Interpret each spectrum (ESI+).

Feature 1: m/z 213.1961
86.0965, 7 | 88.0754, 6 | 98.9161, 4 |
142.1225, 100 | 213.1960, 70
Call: Likely formula C12H24N2O ([M+H]+, ion C12H25N2O+). Retention 61 s.
Annotated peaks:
213.1960 = precursor
142.1225 = C8H16NO+ loss of C4H9N
88.0754 = C4H10NO+ loss of C8H15N
86.0965 = C5H12N+ loss of C7H13NO

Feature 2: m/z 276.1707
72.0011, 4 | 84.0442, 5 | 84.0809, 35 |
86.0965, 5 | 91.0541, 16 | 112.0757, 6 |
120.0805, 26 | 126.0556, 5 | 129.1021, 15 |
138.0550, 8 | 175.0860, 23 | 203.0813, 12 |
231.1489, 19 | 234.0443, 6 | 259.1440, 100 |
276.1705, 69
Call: Composition C15H22N3O2+; not identified further. Likely class: Carboxylic acids and derivatives. Retention 35 s.
Annotated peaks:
276.1705 = precursor
259.1440 = C15H19N2O2+ loss of NH3
231.1489 = C14H19N2O+ loss of CH3NO
203.0813 = C11H11N2O2+ loss of C4H11N
175.0860 = C10H11N2O+ loss of C5H11NO
138.0550 = C7H8NO2+ loss of C8H14N2
129.1021 = C6H13N2O+ loss of C9H9NO
126.0556 = C6H8NO2+ loss of C9H14N2
120.0805 = C8H10N+ loss of C7H12N2O2
112.0757 = C6H10NO+ loss of C9H12N2O
91.0541 = C7H7+ loss of C8H15N3O2
86.0965 = C5H12N+ loss of C10H10N2O2
84.0809 = C5H10N+ loss of C10H12N2O2
84.0442 = C4H6NO+ loss of C11H16N2O
Chance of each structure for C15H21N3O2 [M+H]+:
3-(4-aminobutyl)-6-benzylpiperazine-2,5-dione, NCCCCC1NC(=O)C(Cc2ccccc2)NC1=O: 0.41
none of these: 0.59

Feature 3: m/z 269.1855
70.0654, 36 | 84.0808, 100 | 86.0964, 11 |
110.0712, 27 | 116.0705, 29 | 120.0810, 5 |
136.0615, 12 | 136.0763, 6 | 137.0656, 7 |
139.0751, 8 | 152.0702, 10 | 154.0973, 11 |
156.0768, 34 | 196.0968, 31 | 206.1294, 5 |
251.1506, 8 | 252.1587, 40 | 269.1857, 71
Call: Tentative composition C14H25N2O3+. Retention 28 s.
Annotated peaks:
269.1857 = precursor
252.1587 = C14H22NO3+ loss of NH3
196.0968 = C10H14NO3+ loss of C4H11N
152.0702 = C8H10NO2+ loss of C6H15NO
139.0751 = C8H11O2+ loss of C6H14N2O
136.0763 = C8H10NO+ loss of C6H15NO2
120.0810 = C8H10N+ loss of C6H15NO3
116.0705 = C5H10NO2+ loss of C9H15NO
86.0964 = C5H12N+ loss of C9H13NO3
84.0808 = C5H10N+ loss of C9H15NO3
70.0654 = C4H8N+ loss of C10H17NO3

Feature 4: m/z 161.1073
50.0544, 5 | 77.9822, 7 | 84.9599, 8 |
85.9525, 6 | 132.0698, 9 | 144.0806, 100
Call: Likely formula C10H12N2 ([M+H]+, ion C10H13N2+). Likely class: Indoles and derivatives. Retention 75 s.
Annotated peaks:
144.0806 = C10H10N+ loss of NH3
Chance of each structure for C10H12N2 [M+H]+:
Tryptamine, NCCc1c[nH]c2ccccc12: 0.46
(2-methyl-3H-indol-5-yl)methanamine, CC1=Nc2ccc(CN)cc2C1: 0.05
none of these: 0.49

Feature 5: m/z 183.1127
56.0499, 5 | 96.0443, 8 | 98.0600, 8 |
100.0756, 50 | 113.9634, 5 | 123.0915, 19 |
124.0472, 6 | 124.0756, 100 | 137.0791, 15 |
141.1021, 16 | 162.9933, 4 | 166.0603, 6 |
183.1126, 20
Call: Composition C9H15N2O2+; not identified further. Retention 26 s.
Annotated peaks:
183.1126 = precursor
141.1021 = C7H13N2O+ loss of C2H2O
124.0756 = C7H10NO+ loss of C2H5NO
123.0915 = C7H11N2+ loss of C2H4O2
100.0756 = C5H10NO+ loss of C4H5NO
98.0600 = C5H8NO+ loss of C4H7NO
96.0443 = C5H6NO+ loss of C4H9NO
56.0499 = C3H6N+ loss of C6H9NO2

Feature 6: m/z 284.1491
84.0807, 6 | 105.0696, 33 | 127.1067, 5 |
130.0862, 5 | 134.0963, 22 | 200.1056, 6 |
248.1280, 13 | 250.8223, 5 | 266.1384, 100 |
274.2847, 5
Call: Likely formula C14H21NO5 ([M+H]+, ion C14H22NO5+). Retention 40 s.
Annotated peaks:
266.1384 = C14H20NO4+ loss of H2O
248.1280 = C14H18NO3+ loss of 2 H2O
134.0963 = C9H12N+ loss of C5H10O5
130.0862 = C6H12NO2+ loss of C8H10O3
105.0696 = C8H9+ loss of C6H13NO5
84.0807 = C5H10N+
Chance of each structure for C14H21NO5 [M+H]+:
3,4,5,6-tetrahydroxy-2-(2-phenylethylamino)hexanal, O=CC(NCCc1ccccc1)C(O)C(O)C(O)CO: 0.14
OCC1OC(O)(CNCCc2ccccc2)C(O)C1O (in silico): 0.05
OC1COC(O)(CNCCc2ccccc2)C(O)C1O (in silico): 0.05
OCC1(O)OC(CNCCc2ccccc2)C(O)C1O: 0.03
none of these: 0.73

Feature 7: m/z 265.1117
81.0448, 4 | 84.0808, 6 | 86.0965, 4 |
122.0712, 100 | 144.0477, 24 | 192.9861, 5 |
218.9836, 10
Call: Composition C12H17N4OS+; not identified further. Likely class: Diazines. Retention 19 s.
Annotated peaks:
144.0477 = C6H10NOS+ loss of C6H7N3
122.0712 = C6H8N3+ loss of C6H9NOS
86.0965 = C5H12N+ loss of C7H5N3OS
84.0808 = C5H10N+ loss of C7H7N3OS
81.0448 = C4H5N2+ loss of C8H12N2OS

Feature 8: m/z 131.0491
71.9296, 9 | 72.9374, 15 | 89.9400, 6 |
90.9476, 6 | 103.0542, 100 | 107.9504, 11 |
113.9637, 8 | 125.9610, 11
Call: [M+H-H2O]+ of Cinnamic acid (C9H8O2); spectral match. O=C(O)C=Cc1ccccc1. Class: Phenylpropanoids and polyketides > Cinnamic acids and derivatives. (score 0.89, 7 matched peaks). Retention 33 s.
Annotated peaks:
103.0542 = C8H7+ loss of CO

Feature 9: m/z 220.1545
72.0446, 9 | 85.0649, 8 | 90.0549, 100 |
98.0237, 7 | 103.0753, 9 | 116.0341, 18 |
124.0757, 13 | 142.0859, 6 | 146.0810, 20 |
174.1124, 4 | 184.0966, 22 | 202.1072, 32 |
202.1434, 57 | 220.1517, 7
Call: Likely formula C10H21NO4 ([M+H]+, ion C10H22NO4+). Retention 32 s.
Annotated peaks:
220.1517 = precursor
202.1434 = C10H20NO3+ loss of H2O
174.1124 = C8H16NO3+ loss of C2H6O
146.0810 = C6H12NO3+ loss of C4H10O
142.0859 = C7H12NO2+ loss of C3H10O2
124.0757 = C7H10NO+ loss of C3H12O3
116.0341 = C4H6NO3+ loss of C6H16O
103.0753 = C5H11O2+ loss of C5H11NO2
98.0237 = C4H4NO2+ loss of C6H18O2
90.0549 = C3H8NO2+ loss of C7H14O2
85.0649 = C5H9O+ loss of C5H13NO3
72.0446 = C3H6NO+ loss of C7H16O3

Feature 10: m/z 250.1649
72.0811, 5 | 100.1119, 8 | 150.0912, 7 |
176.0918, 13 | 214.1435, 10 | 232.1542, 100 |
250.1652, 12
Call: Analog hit: *NC(C=O)C(O)C(O)C(O)CO with * = one 10:1 alkyl chain | [M+H]+ | delta -68.0626 | -C5H8. (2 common, 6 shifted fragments) So [M+H]+ of C11H23NO5. Treat the relationship as a lead only. Retention 28 s.
Annotated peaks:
250.1652 = precursor
232.1542 = C11H22NO4+ loss of H2O
214.1435 = C11H20NO3+ loss of 2 H2O
176.0918 = C7H14NO4+ loss of C4H10O
100.1119 = C6H14N+ loss of C5H10O5

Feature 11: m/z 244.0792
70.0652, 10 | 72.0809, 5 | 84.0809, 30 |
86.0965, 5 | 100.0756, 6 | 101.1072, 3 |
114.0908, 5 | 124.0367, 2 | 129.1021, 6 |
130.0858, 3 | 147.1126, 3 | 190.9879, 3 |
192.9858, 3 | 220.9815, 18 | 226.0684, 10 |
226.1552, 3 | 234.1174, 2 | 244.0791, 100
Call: Likely formula C8H15NO6 ([M+Na]+, ion C8H15NNaO6+). Retention 25 s.
Annotated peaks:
244.0791 = precursor
226.0684 = C8H13NNaO5+ loss of H2O
130.0858 = C6H12NO2+ loss of C2H3NaO4
124.0367 = C4H7NNaO2+ loss of C4H8O4
114.0908 = C6H12NO+ loss of C2H3NaO5
100.0756 = C5H10NO+ loss of C3H5NaO5
86.0965 = C5H12N+ loss of C3H3NaO6
84.0809 = C5H10N+ loss of C3H5NaO6
72.0809 = C4H10N+ loss of C4H5NaO6
70.0652 = C4H8N+ loss of C4H7NaO6
Chance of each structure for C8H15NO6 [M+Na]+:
CN(C=O)C1C(O)OC(CO)C(O)C1O: 0.21
N-acetylglucosamine, CC(=O)NC1C(O)OC(CO)C(O)C1O: 0.17
none of these: 0.62

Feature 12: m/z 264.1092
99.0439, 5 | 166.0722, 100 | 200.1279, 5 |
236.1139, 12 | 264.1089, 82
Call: Likely formula C11H13N5O3 ([M+H]+, ion C11H14N5O3+). Retention 23 s.
Annotated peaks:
264.1089 = precursor
236.1139 = C10H14N5O2+ loss of CO
166.0722 = C6H8N5O+ loss of C5H6O2
99.0439 = C5H7O2+ loss of C6H7N5O

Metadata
Source given for the study: environmental samples
Mass spectrometer: Q Exactive
Method: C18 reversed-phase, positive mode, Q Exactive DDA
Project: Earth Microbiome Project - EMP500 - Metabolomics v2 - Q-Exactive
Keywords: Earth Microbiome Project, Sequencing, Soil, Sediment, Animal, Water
